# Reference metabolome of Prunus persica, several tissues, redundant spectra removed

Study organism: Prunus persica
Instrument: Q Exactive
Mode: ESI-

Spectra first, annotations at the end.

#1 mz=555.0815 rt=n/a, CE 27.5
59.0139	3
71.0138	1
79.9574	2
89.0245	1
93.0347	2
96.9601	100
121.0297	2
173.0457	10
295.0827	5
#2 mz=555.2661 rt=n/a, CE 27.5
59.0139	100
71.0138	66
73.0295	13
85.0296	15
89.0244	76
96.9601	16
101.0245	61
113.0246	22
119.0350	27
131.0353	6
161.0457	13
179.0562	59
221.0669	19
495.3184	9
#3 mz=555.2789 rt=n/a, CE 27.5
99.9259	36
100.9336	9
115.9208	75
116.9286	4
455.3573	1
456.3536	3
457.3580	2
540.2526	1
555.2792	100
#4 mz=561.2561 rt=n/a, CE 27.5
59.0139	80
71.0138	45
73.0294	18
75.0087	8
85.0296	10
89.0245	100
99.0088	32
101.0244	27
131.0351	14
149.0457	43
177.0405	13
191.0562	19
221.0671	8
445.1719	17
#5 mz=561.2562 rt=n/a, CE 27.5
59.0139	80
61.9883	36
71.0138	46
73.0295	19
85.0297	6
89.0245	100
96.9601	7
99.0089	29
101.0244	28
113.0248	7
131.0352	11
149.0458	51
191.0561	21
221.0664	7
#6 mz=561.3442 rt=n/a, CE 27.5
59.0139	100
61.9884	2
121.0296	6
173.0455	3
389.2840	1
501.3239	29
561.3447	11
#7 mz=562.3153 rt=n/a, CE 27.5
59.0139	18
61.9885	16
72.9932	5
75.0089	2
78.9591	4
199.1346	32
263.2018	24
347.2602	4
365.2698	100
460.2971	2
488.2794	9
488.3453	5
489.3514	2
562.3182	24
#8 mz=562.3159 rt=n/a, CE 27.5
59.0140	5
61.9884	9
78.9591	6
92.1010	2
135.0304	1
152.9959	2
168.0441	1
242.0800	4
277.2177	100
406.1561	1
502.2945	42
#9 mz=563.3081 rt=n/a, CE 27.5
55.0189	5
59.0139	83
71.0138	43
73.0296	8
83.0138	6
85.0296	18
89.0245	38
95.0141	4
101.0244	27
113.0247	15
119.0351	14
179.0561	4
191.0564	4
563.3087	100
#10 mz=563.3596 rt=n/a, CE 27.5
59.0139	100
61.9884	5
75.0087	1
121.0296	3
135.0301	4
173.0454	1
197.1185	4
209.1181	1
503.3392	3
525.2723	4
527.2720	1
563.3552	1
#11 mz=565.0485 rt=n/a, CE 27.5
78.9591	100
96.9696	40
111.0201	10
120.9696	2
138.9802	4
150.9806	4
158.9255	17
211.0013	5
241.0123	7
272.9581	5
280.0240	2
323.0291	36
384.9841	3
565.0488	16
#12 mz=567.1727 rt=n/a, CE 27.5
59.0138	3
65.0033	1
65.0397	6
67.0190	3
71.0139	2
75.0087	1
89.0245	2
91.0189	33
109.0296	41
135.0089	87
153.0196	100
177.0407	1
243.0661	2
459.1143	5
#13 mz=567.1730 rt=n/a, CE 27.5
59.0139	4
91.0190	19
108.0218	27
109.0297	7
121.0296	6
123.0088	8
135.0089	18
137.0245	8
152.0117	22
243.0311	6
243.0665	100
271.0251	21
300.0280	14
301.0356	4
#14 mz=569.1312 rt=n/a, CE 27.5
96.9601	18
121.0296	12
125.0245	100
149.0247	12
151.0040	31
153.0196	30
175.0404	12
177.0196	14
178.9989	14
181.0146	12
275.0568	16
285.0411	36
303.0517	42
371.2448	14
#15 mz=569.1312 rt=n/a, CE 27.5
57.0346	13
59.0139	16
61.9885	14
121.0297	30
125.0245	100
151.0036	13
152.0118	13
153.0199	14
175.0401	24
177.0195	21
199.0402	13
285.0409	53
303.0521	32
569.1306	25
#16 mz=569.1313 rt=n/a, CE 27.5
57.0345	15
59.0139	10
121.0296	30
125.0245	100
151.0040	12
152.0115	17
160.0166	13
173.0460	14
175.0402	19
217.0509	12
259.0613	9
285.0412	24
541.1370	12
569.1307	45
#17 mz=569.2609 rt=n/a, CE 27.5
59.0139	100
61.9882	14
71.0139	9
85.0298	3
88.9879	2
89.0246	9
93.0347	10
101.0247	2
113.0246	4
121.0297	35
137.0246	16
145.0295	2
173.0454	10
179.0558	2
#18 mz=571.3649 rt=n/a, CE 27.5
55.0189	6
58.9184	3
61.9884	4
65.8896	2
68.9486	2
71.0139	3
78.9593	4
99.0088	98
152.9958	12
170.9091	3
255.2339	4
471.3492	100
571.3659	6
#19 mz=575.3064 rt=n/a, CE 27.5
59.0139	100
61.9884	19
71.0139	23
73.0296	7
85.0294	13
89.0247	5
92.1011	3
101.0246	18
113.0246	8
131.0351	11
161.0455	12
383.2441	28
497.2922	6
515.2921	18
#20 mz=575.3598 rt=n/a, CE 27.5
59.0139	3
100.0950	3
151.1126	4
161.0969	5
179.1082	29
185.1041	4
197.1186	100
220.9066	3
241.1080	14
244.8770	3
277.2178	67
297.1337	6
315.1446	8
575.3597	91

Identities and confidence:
1 (555.0815): C23H23O14S- fits the precursor and fragments; [M-H]- of C23H24O14S. Structure not assigned.
Peaks:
  m/z 96.9601 HO4S-
  m/z 173.0457 C7H9O5-
  m/z 295.0827 C14H15O7-
2 (555.2661): Ion formula C24H43O14-; adduct and structure open. (p = 0.99).
Peaks:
  m/z 59.0139 C2H3O2-
  m/z 71.0138 C3H3O2-
  m/z 73.0295 C3H5O2-
  m/z 85.0296 C4H5O2-
  m/z 89.0244 C3H5O3-
  m/z 101.0245 C4H5O3-
  m/z 113.0246 C5H5O3-
  m/z 119.0350 C4H7O4-
  m/z 131.0353 C5H7O4-
  m/z 161.0457 C6H9O5-
  m/z 179.0562 C6H11O6-
  m/z 221.0669 C8H13O7-
3 (555.2789): No annotation.
4 (561.2561): Ion formula C26H41O13-; adduct and structure open. (p = 0.99).
Peaks:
  m/z 59.0139 C2H3O2-
  m/z 71.0138 C3H3O2-
  m/z 73.0294 C3H5O2-
  m/z 75.0087 C2H3O3-
  m/z 85.0296 C4H5O2-
  m/z 89.0245 C3H5O3-
  m/z 99.0088 C4H3O3-
  m/z 101.0244 C4H5O3-
  m/z 131.0351 C5H7O4-
  m/z 149.0457 C5H9O5-
  m/z 177.0405 C6H9O6-
  m/z 191.0562 C7H11O6-
  m/z 221.0671 C8H13O7-
  m/z 445.1719 C20H29O11-
5 (561.2562): Ion formula C26H41O13-; adduct and structure open.
Peaks:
  m/z 59.0139 C2H3O2-
  m/z 71.0138 C3H3O2-
  m/z 73.0295 C3H5O2-
  m/z 85.0297 C4H5O2-
  m/z 89.0245 C3H5O3-
  m/z 99.0089 C4H3O3-
  m/z 101.0244 C4H5O3-
  m/z 113.0248 C5H5O3-
  m/z 131.0352 C5H7O4-
  m/z 149.0458 C5H9O5-
  m/z 191.0561 C7H11O6-
  m/z 221.0664 C8H13O7-
6 (561.3442): Ion formula C32H49O8-; adduct and structure open.
Peaks:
  m/z 59.0139 C2H3O2-
  m/z 121.0296 C7H5O2-
  m/z 501.3239 C30H45O6- (loss of C2H4O2)
  m/z 561.3447 C32H49O8- precursor
7 (562.3153): Ion formula C27H49NO9P-; adduct and structure open. Class: Glycerophospholipids.
Peaks:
  m/z 59.0139 C2H3O2-
  m/z 72.9932 C2HO3-
  m/z 199.1346 C11H19O3-
  m/z 263.2018 C17H27O2-
  m/z 347.2602 C22H35O3-
  m/z 365.2698 C22H37O4-
  m/z 488.2794 C24H43NO7P- (loss of C3H6O2)
  m/z 562.3182 C27H49NO9P- precursor
8 (562.3159): Fragments are those of a lysophosphatidylcholine. Mass fits LPC 18:3, C26H48NO7P, as [M+HCOO]-.
Peaks:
  m/z 59.0140 C2H3O2-
  m/z 78.9591 O3P-
  m/z 277.2177 C18H29O2-
  m/z 502.2945 C25H45NO7P- (loss of C2H4O2)
9 (563.3081): Ion C27H47O12-, likely [M-H]- of C27H48O12; structure open. (p = 0.99).
Peaks:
  m/z 55.0189 C3H3O-
  m/z 59.0139 C2H3O2-
  m/z 71.0138 C3H3O2-
  m/z 73.0296 C3H5O2-
  m/z 83.0138 C4H3O2-
  m/z 85.0296 C4H5O2-
  m/z 89.0245 C3H5O3-
  m/z 95.0141 C5H3O2-
  m/z 101.0244 C4H5O3-
  m/z 113.0247 C5H5O3-
  m/z 119.0351 C4H7O4-
  m/z 179.0561 C6H11O6-
  m/z 191.0564 C7H11O6-
  m/z 563.3087 C27H47O12- precursor
10 (563.3596): Ion formula C32H51O8-; adduct and structure open.
Peaks:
  m/z 59.0139 C2H3O2-
  m/z 563.3552 C32H51O8- precursor
11 (565.0485): Uridine diphosphate glucose, C15H24N2O17P2, [M-H]-, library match (level 2). SMILES O=c1ccn(C2OC(COP(=O)(O)OP(=O)(O)OC3OC(CO)C(O)C(O)C3O)C(O)C2O)c(=O)[nH]1 Regioisomers cannot be ruled out by MS2. Class: Nucleosides, nucleotides, and analogues > Pyrimidine nucleotides.
Peaks:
  m/z 78.9591 O3P-
  m/z 96.9696 H2O4P-
  m/z 111.0201 C4H3N2O2-
  m/z 120.9696 C2H2O4P-
  m/z 138.9802 C2H4O5P-
  m/z 150.9806 C3H4O5P-
  m/z 211.0013 C5H8O7P-
  m/z 241.0123 C6H10O8P-
  m/z 280.0240 C8H11NO8P-
  m/z 323.0291 C9H12N2O9P-
  m/z 384.9841 C9H11N2O11P2-
  m/z 565.0488 C15H23N2O17P2- precursor
12 (567.1727): Ion C26H31O14-, likely [M-H]- of C26H32O14; structure open. (p = 0.99).
Peaks:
  m/z 65.0397 C5H5-
  m/z 109.0296 C6H5O2-
  m/z 153.0196 C7H5O4-
  m/z 459.1143 C19H23O13-
13 (567.1730): Ion C26H31O14-, likely [M-H]- of C26H32O14; structure open.
Peaks:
  m/z 59.0139 C2H3O2-
  m/z 108.0218 C6H4O2-•
  m/z 109.0297 C6H5O2-
  m/z 121.0296 C7H5O2-
  m/z 137.0245 C7H5O3-
  m/z 152.0117 C7H4O4-•
  m/z 243.0311 C13H7O5-
  m/z 243.0665 C14H11O4-
  m/z 300.0280 C15H8O7-•
14 (569.1312): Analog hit: Taxifolin 7-glucoside | O=C1c2c(O)cc(OC3OC(CO)C(O)C(O)C3O)cc2OC(c2ccc(O)c(O)c2)C1O | [M-H]- | delta +104.0262 | +C7H4O. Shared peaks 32, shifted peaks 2. Formula C28H26O13, [M-H]-. Reads as a benzoyl group added. The link is tentative.
Peaks:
  m/z 121.0296 C7H5O2-
  m/z 125.0245 C6H5O3-
  m/z 149.0247 C8H5O3-
  m/z 153.0196 C7H5O4-
  m/z 175.0404 C10H7O3-
  m/z 177.0196 C9H5O4-
  m/z 181.0146 C8H5O5-
  m/z 275.0568 C14H11O6-
  m/z 285.0411 C15H9O6-
  m/z 303.0517 C15H11O7-
15 (569.1312): Ion formula C28H25O13-; adduct and structure open. (p = 0.99).
Peaks:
  m/z 57.0346 C3H5O-
  m/z 59.0139 C2H3O2-
  m/z 121.0297 C7H5O2-
  m/z 125.0245 C6H5O3-
  m/z 152.0118 C7H4O4-•
  m/z 153.0199 C7H5O4-
  m/z 175.0401 C10H7O3-
  m/z 177.0195 C9H5O4-
  m/z 199.0402 C12H7O3-
  m/z 285.0409 C15H9O6-
  m/z 303.0521 C15H11O7-
  m/z 569.1306 C28H25O13- precursor
16 (569.1313): Ion C28H25O13-, likely [M-H]- of C28H26O13; structure open. (p = 0.98).
Peaks:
  m/z 57.0345 C3H5O-
  m/z 59.0139 C2H3O2-
  m/z 121.0296 C7H5O2-
  m/z 125.0245 C6H5O3-
  m/z 152.0115 C7H4O4-•
  m/z 173.0460 C7H9O5-
  m/z 175.0402 C10H7O3-
  m/z 217.0509 C12H9O4-
  m/z 259.0613 C14H11O5-
  m/z 285.0412 C15H9O6-
  m/z 541.1370 C27H25O12- (loss of CO)
  m/z 569.1307 C28H25O13- precursor
17 (569.2609): Ion formula C28H41O12-; adduct and structure open. (p = 0.91).
Peaks:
  m/z 59.0139 C2H3O2-
  m/z 71.0139 C3H3O2-
  m/z 89.0246 C3H5O3-
  m/z 93.0347 C6H5O-
  m/z 113.0246 C5H5O3-
  m/z 121.0297 C7H5O2-
  m/z 137.0246 C7H5O3-
  m/z 173.0454 C7H9O5-
18 (571.3649): Ion formula C34H51O7-; adduct and structure open. (p = 0.97).
Peaks:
  m/z 55.0189 C3H3O-
  m/z 99.0088 C4H3O3-
  m/z 471.3492 C30H47O4-
  m/z 571.3659 C34H51O7- precursor
19 (575.3064): Ion formula C28H47O12-; adduct and structure open. Class: Prenol lipids. (p = 0.99).
Peaks:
  m/z 59.0139 C2H3O2-
  m/z 71.0139 C3H3O2-
  m/z 73.0296 C3H5O2-
  m/z 85.0294 C4H5O2-
  m/z 89.0247 C3H5O3-
  m/z 101.0246 C4H5O3-
  m/z 113.0246 C5H5O3-
  m/z 131.0351 C5H7O4-
  m/z 161.0455 C6H9O5-
  m/z 383.2441 C21H35O6-
20 (575.3598): Ion C33H51O8-, likely [M-H]- of C33H52O8; structure open. Class: Glycerolipids.
Peaks:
  m/z 161.0969 C11H13O-
  m/z 179.1082 C11H15O2-
  m/z 197.1186 C11H17O3-
  m/z 241.1080 C12H17O5-
  m/z 277.2178 C18H29O2-
  m/z 297.1337 C15H21O6-
  m/z 315.1446 C15H23O7-
  m/z 575.3597 C33H51O8- precursor
